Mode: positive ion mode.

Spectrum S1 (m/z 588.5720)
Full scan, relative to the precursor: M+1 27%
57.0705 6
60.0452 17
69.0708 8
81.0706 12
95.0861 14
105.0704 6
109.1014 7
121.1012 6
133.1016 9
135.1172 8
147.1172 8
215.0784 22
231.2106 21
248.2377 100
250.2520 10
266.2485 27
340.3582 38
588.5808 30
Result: Composition C39H74NO2+; not identified further. RT 717 s.
Assigned peaks: 588.5808 = C39H74NO2+ (precursor); 340.3582 = C22H46NO+; 266.2485 = C17H32NO+; 248.2377 = C17H30N+; 147.1172 = C11H15+; 135.1172 = C10H15+; 133.1016 = C10H13+; 121.1012 = C9H13+; 109.1014 = C8H13+; 105.0704 = C8H9+; 95.0861 = C7H11+; 81.0706 = C6H9+; 69.0708 = C5H9+; 60.0452 = C2H6NO+; 57.0705 = C4H9+

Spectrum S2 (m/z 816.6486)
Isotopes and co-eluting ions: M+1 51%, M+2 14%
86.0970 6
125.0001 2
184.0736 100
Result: Likely formula C46H90NO8P ([M+H]+, ion C46H91NO8P+). Likely class: Glycerophospholipids. RT 718 s.
Assigned peaks: 184.0736 = C5H15NO4P+; 86.0970 = C5H12N+

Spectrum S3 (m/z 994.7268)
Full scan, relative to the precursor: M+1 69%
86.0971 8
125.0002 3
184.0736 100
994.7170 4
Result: [M+H]+ of PC 52:10, C60H100NO8P. RT 718 s.
Assigned peaks: 184.0736 = C5H15NO4P+; 86.0971 = C5H12N+

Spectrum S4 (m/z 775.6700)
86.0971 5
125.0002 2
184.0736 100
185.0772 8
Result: Likely formula C44H91N2O6P ([M+H]+, ion C44H92N2O6P+). Likely class: Sphingolipids. RT 718 s.
Assigned peaks: 184.0736 = C5H15NO4P+; 86.0971 = C5H12N+

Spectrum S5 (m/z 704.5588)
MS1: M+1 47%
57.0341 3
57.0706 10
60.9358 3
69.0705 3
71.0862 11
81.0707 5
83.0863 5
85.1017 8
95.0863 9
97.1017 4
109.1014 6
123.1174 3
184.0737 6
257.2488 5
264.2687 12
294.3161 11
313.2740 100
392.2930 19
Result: [M+H]+ of PE O-34:1, C39H78NO7P. RT 718 s.
Assigned peaks: 392.2930 = C20H43NO4P+; 313.2740 = C19H37O3+; 294.3161 = C20H40N+; 264.2687 = C18H34N+; 257.2488 = C16H33O2+; 184.0737 = C5H15NO4P+; 109.1014 = C8H13+; 97.1017 = C7H13+; 95.0863 = C7H11+; 85.1017 = C6H13+; 83.0863 = C6H11+; 81.0707 = C6H9+; 71.0862 = C5H11+; 57.0706 = C4H9+

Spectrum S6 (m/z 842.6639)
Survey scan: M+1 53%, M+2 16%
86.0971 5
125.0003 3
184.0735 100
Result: Likely formula C48H92NO8P ([M+H]+, ion C48H93NO8P+). Likely class: Glycerophospholipids. RT 720 s.
Assigned peaks: 184.0735 = C5H15NO4P+; 86.0971 = C5H12N+

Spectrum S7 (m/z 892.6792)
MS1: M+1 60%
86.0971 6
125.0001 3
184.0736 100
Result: [M+H]+ of PC 44:5, C52H94NO8P. RT 720 s.
Assigned peaks: 184.0736 = C5H15NO4P+; 86.0971 = C5H12N+

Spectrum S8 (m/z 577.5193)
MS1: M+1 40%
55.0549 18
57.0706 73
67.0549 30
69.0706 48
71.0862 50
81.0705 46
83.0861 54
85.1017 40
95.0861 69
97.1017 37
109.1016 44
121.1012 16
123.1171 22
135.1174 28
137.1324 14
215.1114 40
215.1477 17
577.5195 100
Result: Tentative composition C37H69O4+. RT 721 s.
Assigned peaks: 577.5195 = C37H69O4+ (precursor); 137.1324 = C10H17+; 135.1174 = C10H15+; 123.1171 = C9H15+; 121.1012 = C9H13+; 109.1016 = C8H13+; 97.1017 = C7H13+; 95.0861 = C7H11+; 85.1017 = C6H13+; 83.0861 = C6H11+; 81.0705 = C6H9+; 71.0862 = C5H11+; 69.0706 = C5H9+; 67.0549 = C5H7+; 57.0706 = C4H9+; 55.0549 = C4H7+

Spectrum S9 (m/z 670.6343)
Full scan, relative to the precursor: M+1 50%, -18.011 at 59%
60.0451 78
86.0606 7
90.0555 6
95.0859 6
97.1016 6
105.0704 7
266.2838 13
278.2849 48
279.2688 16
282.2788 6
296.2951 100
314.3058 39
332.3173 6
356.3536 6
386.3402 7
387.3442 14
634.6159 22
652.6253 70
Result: Likely formula C41H83NO5 ([M+H]+, ion C41H84NO5+). Likely class: Sphingolipids. RT 722 s.
Assigned peaks: 652.6253 = C41H82NO4+ (loss of H2O); 634.6159 = C41H80NO3+ (loss of 2 H2O); 356.3536 = C22H46NO2+; 332.3173 = C19H42NO3+; 314.3058 = C19H40NO2+; 296.2951 = C19H38NO+; 279.2688 = C19H35O+; 278.2849 = C19H36N+; 105.0704 = C8H9+; 97.1016 = C7H13+; 95.0859 = C7H11+; 90.0555 = C3H8NO2+; 86.0606 = C4H8NO+; 60.0451 = C2H6NO+

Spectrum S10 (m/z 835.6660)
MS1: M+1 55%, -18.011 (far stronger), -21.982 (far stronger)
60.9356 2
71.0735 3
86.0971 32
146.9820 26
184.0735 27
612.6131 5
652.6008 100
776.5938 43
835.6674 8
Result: [M+Na]+ of SM 42:2;O2, C47H93N2O6P. RT 722 s.
Assigned peaks: 835.6674 = C47H93N2NaO6P+ (precursor); 776.5938 = C44H84NNaO6P+ (loss of C3H9N); 652.6008 = C42H79NNaO2+; 146.9820 = C2H5NaO4P+; 86.0971 = C5H12N+

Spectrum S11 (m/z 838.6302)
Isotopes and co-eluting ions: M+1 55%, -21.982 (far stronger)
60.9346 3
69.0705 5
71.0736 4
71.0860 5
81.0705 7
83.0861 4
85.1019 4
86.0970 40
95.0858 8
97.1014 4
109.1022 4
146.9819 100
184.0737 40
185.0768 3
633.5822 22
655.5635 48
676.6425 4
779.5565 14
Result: [M+Na]+ of PC 38:1, C46H90NO8P. This ion alone may not settle the call. RT 722 s.
Assigned peaks: 779.5565 = C43H81NaO8P+ (loss of C3H9N); 655.5635 = C41H76NaO4+; 146.9819 = C2H5NaO4P+; 109.1022 = C8H13+; 95.0858 = C7H11+; 86.0970 = C5H12N+; 85.1019 = C6H13+; 83.0861 = C6H11+; 81.0705 = C6H9+; 71.0860 = C5H11+; 69.0705 = C5H9+

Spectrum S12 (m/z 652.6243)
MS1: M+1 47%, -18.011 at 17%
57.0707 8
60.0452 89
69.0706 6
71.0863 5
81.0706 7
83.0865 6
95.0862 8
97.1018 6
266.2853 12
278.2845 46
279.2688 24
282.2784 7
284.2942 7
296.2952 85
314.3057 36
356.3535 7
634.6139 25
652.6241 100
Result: Composition C41H82NO4+; not identified further. RT 723 s.
Assigned peaks: 652.6241 = C41H82NO4+ (precursor); 634.6139 = C41H80NO3+ (loss of H2O); 356.3535 = C22H46NO2+; 314.3057 = C19H40NO2+; 296.2952 = C19H38NO+; 279.2688 = C19H35O+; 278.2845 = C19H36N+; 266.2853 = C18H36N+; 97.1018 = C7H13+; 95.0862 = C7H11+; 83.0865 = C6H11+; 81.0706 = C6H9+; 71.0863 = C5H11+; 69.0706 = C5H9+; 60.0452 = C2H6NO+; 57.0707 = C4H9+

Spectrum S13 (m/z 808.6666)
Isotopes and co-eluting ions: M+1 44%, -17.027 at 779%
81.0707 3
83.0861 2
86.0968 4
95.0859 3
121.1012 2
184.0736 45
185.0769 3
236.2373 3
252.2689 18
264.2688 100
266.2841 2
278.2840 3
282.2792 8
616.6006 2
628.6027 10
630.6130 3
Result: HexCer 18:1;O2/24:2, C48H89NO8, [M+H]+; hexosylceramide by its class-specific fragments. RT 724 s.
Assigned peaks: 282.2792 = C18H36NO+; 264.2688 = C18H34N+; 252.2689 = C17H34N+

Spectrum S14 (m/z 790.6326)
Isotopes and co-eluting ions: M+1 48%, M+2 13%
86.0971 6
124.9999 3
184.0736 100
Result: Lipid: PC 36:0 (C44H88NO8P, [M+H]+). Sum composition; the individual chains are not resolved. RT 725 s.
Assigned peaks: 184.0736 = C5H15NO4P+; 86.0971 = C5H12N+

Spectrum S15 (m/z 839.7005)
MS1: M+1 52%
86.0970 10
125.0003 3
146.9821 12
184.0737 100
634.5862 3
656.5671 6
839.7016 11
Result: Likely formula C49H95N2O6P ([M+H]+, ion C49H96N2O6P+). RT 725 s.
Assigned peaks: 839.7016 = C49H96N2O6P+ (precursor); 184.0737 = C5H15NO4P+; 86.0970 = C5H12N+

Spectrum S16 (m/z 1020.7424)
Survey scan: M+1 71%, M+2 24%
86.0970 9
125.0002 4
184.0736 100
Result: [M+H]+ of PC 54:11, C62H102NO8P. RT 726 s.
Assigned peaks: 184.0736 = C5H15NO4P+; 125.0002 = C2H6O4P+; 86.0970 = C5H12N+

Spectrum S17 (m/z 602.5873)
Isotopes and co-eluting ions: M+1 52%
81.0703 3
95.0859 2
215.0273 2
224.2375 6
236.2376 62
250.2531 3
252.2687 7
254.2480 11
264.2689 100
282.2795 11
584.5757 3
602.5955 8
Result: Lipid: Cer 40:2;O2 (C40H77NO3, [M+H-H2O]+). Only the total of carbons and double bonds is known. RT 726 s.
Assigned peaks: 602.5955 = C40H76NO2+ (precursor); 282.2795 = C18H36NO+; 264.2689 = C18H34N+; 254.2480 = C16H32NO+; 252.2687 = C17H34N+; 236.2376 = C16H30N+; 224.2375 = C15H30N+

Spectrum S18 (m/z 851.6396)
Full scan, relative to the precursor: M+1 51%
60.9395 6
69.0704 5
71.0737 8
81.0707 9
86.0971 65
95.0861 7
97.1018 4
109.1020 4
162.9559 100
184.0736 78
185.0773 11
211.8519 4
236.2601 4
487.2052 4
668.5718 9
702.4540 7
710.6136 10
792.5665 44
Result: Composition C47H93KN2O6P+; not identified further. Likely class: Sphingolipids. This ion alone may not settle the call. RT 728 s.
Assigned peaks: 162.9559 = C2H5KO4P+; 97.1018 = C7H13+; 95.0861 = C7H11+; 86.0971 = C5H12N+; 81.0707 = C6H9+; 69.0704 = C5H9+

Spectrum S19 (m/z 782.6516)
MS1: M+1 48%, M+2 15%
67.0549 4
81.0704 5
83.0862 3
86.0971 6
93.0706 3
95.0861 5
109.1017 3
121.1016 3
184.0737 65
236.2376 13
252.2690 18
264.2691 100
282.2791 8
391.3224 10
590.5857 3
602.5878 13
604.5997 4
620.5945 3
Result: Fragments are those of a hexosylceramide. Mass fits HexCer 18:1;O2/22:1, C46H87NO8, as [M+H]+. Double-bond positions are not determined. RT 728 s.
Assigned peaks: 602.5878 = C40H76NO2+; 391.3224 = C25H43O3+; 282.2791 = C18H36NO+; 264.2691 = C18H34N+; 252.2690 = C17H34N+; 236.2376 = C16H30N+; 95.0861 = C7H11+; 81.0704 = C6H9+

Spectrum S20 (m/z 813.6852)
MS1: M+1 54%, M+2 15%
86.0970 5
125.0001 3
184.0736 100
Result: [M+H]+ of SM 42:2;O2, C47H93N2O6P. RT 729 s.
Assigned peaks: 184.0736 = C5H15NO4P+; 86.0970 = C5H12N+

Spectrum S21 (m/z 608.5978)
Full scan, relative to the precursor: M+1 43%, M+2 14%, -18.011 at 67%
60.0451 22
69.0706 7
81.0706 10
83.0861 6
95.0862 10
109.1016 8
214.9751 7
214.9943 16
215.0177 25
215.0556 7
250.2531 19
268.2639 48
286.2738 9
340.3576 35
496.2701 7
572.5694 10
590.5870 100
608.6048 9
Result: Likely formula C39H77NO3 ([M+H]+, ion C39H78NO3+). Likely class: Sphingolipids. RT 730 s.
Assigned peaks: 608.6048 = C39H78NO3+ (precursor); 590.5870 = C39H76NO2+ (loss of H2O); 340.3576 = C22H46NO+; 268.2639 = C17H34NO+; 250.2531 = C17H32N+; 109.1016 = C8H13+; 95.0862 = C7H11+; 83.0861 = C6H11+; 81.0706 = C6H9+; 69.0706 = C5H9+; 60.0451 = C2H6NO+

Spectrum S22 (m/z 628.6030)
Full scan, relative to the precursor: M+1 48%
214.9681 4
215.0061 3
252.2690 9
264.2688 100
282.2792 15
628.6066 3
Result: Lipid: Cer 18:1;O2/24:2 (C42H79NO3, [M+H-H2O]+). RT 730 s.
Assigned peaks: 628.6066 = C42H78NO2+ (precursor); 282.2792 = C18H36NO+; 264.2688 = C18H34N+; 252.2690 = C17H34N+

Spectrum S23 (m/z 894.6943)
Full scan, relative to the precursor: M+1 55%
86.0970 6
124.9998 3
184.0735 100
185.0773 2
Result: [M+H]+ of PC 44:4, C52H96NO8P (rule-based lipid annotation). Sum composition; the individual chains are not resolved. RT 731 s.
Assigned peaks: 184.0735 = C5H15NO4P+; 86.0970 = C5H12N+

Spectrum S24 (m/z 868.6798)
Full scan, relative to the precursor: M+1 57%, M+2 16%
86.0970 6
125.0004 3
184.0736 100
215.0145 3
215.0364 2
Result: Lipid: PC 42:3 (C50H94NO8P, [M+H]+). RT 731 s.
Assigned peaks: 184.0736 = C5H15NO4P+; 86.0970 = C5H12N+

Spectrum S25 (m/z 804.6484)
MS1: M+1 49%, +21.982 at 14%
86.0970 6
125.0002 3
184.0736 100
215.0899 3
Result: Lipid: PC 37:0 (C45H90NO8P, [M+H]+). RT 733 s.
Assigned peaks: 184.0736 = C5H15NO4P+; 86.0970 = C5H12N+

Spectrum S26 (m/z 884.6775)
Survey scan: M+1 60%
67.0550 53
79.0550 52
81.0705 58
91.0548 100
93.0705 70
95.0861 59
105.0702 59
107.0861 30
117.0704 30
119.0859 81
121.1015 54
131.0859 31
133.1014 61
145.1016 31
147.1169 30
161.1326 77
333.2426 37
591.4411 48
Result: Level 3: TG 54:12 | C57H86O6 | [M+NH4]+. Only the total of carbons and double bonds is known. RT 734 s.
Assigned peaks: 591.4411 = C39H59O4+; 333.2426 = C21H33O3+; 161.1326 = C12H17+; 147.1169 = C11H15+; 145.1016 = C11H13+; 133.1014 = C10H13+; 131.0859 = C10H11+; 121.1015 = C9H13+; 119.0859 = C9H11+; 117.0704 = C9H9+; 107.0861 = C8H11+; 105.0702 = C8H9+; 95.0861 = C7H11+; 93.0705 = C7H9+; 91.0548 = C7H7+; 81.0705 = C6H9+; 79.0550 = C6H7+; 67.0550 = C5H7+

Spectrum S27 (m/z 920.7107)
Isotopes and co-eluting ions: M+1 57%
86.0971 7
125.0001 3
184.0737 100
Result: Likely formula C54H98NO8P ([M+H]+, ion C54H99NO8P+). Likely class: Glycerophospholipids. RT 734 s.
Assigned peaks: 184.0737 = C5H15NO4P+; 86.0971 = C5H12N+

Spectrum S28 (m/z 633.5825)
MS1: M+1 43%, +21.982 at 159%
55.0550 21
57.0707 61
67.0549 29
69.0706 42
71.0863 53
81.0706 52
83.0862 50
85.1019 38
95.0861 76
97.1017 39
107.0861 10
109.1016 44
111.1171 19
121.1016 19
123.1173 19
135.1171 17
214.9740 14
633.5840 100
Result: Composition C41H77O4+; not identified further. Likely class: Glycerolipids. RT 735 s.
Assigned peaks: 633.5840 = C41H77O4+ (precursor); 135.1171 = C10H15+; 123.1173 = C9H15+; 121.1016 = C9H13+; 111.1171 = C8H15+; 109.1016 = C8H13+; 107.0861 = C8H11+; 97.1017 = C7H13+; 95.0861 = C7H11+; 85.1019 = C6H13+; 83.0862 = C6H11+; 81.0706 = C6H9+; 71.0863 = C5H11+; 69.0706 = C5H9+; 67.0549 = C5H7+; 57.0707 = C4H9+; 55.0550 = C4H7+

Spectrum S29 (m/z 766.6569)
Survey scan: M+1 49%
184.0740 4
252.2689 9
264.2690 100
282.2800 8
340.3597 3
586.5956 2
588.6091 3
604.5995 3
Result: Likely formula C46H89NO8 ([M+H-H2O]+, ion C46H88NO7+). RT 735 s.
Assigned peaks: 282.2800 = C18H36NO+; 264.2690 = C18H34N+; 252.2689 = C17H34N+

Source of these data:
Organism or sample type: Danio rerio
Mass spectrometer: Thermo Q Exactive HF-X Orbitrap
This injection: time: 4 weeks; genotype: wild type; material: muscle; method: reversed phase C18, positive/negative switching, lipidomics; chromatography: Reversed phase; ACQUITY UPLC BEH C18 (100 x 2.1mm,1.7um)
Dataset: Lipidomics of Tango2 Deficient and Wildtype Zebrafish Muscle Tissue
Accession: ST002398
